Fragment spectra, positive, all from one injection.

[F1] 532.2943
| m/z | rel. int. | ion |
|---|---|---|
| 126.0219 | 43 | C2H8NO3S+ |
| 253.1600 | 21 |  |
| 255.2113 | 31 | C19H27+ |
| 318.2307 | 22 |  |
| 335.2382 | 100 | C24H31O+ |
| 336.2421 | 85 |  |
| 354.2518 | 23 |  |
| 460.2536 | 23 | C26H38NO4S+ (loss of H8O4) |
| 461.2559 | 29 | C23H41O7S+ (loss of C3H5NO) |
| 479.2690 | 25 | C23H43O8S+ (loss of C3H3N) |
Result: Ion C26H46NO8S+, likely [M+H]+ of C26H45NO8S; structure open. Likely class: Steroids and steroid derivatives. RT 6.0 min.
Chance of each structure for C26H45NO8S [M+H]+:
  CC(CCC(=O)NCCS(=O)(=O)O)C1CCC2(O)C3C(O)CC4CC(O)CC(O)C4(C)C3CCC12C, p=4%
  CC(CCC(=O)NCCS(=O)(=O)O)C1CCC2C3C(O)C(O)C4CC(O)CCC4(C)C3CC(O)C12C (in silico), p=3%
  CC(CCC(=O)NCCS(=O)(=O)O)C1CCC2C3C(O)CC4CC(O)CC(O)C4(C)C3CC(O)C12C (in silico), p=3%
  none of these, p=90%

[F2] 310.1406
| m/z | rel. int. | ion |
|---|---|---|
| 58.0651 | 3 |  |
| 86.0962 | 10 | C5H12N+ |
| 94.0286 | 7 | C5H4NO+ |
| 112.0391 | 5 | C5H6NO2+ |
| 132.1017 | 2 |  |
| 140.0342 | 25 | C6H6NO3+ |
| 151.0502 | 100 | C7H7N2O2+ |
| 151.0864 | 3 |  |
| 179.0454 | 39 | C8H7N2O3+ |
Result: Ion C14H20N3O5+, likely [M+H]+ of C14H19N3O5; structure open. Likely class: Carboxylic acids and derivatives. RT 6.0 min.
Chance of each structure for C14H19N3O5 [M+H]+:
  CC(C)CC(NC(=O)CNC(=O)c1ncccc1O)C(=O)O (in silico), p=17%
  CC(C)CC(NC(=O)CNC(=O)c1cccc(=O)[nH]1)C(=O)O (in silico), p=3%
  none of these, p=80%

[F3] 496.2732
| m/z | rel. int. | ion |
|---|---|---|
| 126.0215 | 28 | C2H8NO3S+ |
| 209.1325 | 11 | C16H17+ |
| 227.1431 | 23 | C16H19O+ |
| 235.1482 | 16 | C18H19+ |
| 253.1587 | 21 | C18H21O+ |
| 317.2265 | 36 | C24H29+ |
| 335.2369 | 100 | C24H31O+ |
| 353.2476 | 25 | C24H33O2+ |
| 460.2520 | 12 | C26H38NO4S+ (loss of 2 H2O) |
| 478.2621 | 13 | C26H40NO5S+ (loss of H2O) |
Result: Ion formula C26H42NO6S+; adduct and structure open. Likely class: Steroids and steroid derivatives. RT 6.0 min.

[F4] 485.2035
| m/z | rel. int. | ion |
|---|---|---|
| 91.0542 | 100 | C7H7+ |
| 149.1077 | 10 | C9H13N2+ |
| 225.1392 | 10 | C15H17N2+ |
| 237.1396 | 22 | C16H17N2+ |
| 273.0995 | 27 | C15H15NO4+• |
| 281.1509 | 16 |  |
| 335.1243 | 9 | C16H19N2O6+ |
| 352.1505 | 9 | C16H22N3O6+ |
| 358.1888 | 9 |  |
| 397.1781 | 9 |  |
Result: Ion C24H29N4O7+, likely [M+H]+ of C24H28N4O7; structure open. RT 6.0 min.

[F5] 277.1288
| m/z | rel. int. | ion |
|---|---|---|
| 68.0495 | 4 |  |
| 69.0334 | 100 | C4H5O+ |
| 84.0808 | 4 |  |
| 86.0598 | 7 |  |
| 87.0439 | 68 | C4H7O2+ |
| 98.0597 | 4 |  |
| 107.0491 | 5 | C7H7O+ |
| 131.1098 | 4 |  |
| 136.0757 | 21 |  |
| 141.9870 | 4 |  |
Result: Ion formula C12H21O7+; adduct and structure open. RT 5.9 min.
Chance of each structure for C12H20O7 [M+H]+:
  3R-[3R-(3R-Hydroxybutyryloxy)-butyryloxy)buteric acid, CC(O)CC(=O)OC(C)CC(=O)OC(C)CC(=O)O, p=11%
  none of these, p=89%

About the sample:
Organism: Burkholderia
MS platform: Orbitrap ID-X
Study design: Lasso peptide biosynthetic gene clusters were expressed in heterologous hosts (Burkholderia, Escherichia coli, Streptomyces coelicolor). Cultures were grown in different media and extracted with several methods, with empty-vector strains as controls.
Extract: methanol pellet extraction
Medium: 2S4G
Method: Orbitrap ID-X LC-MS/MS
Dataset: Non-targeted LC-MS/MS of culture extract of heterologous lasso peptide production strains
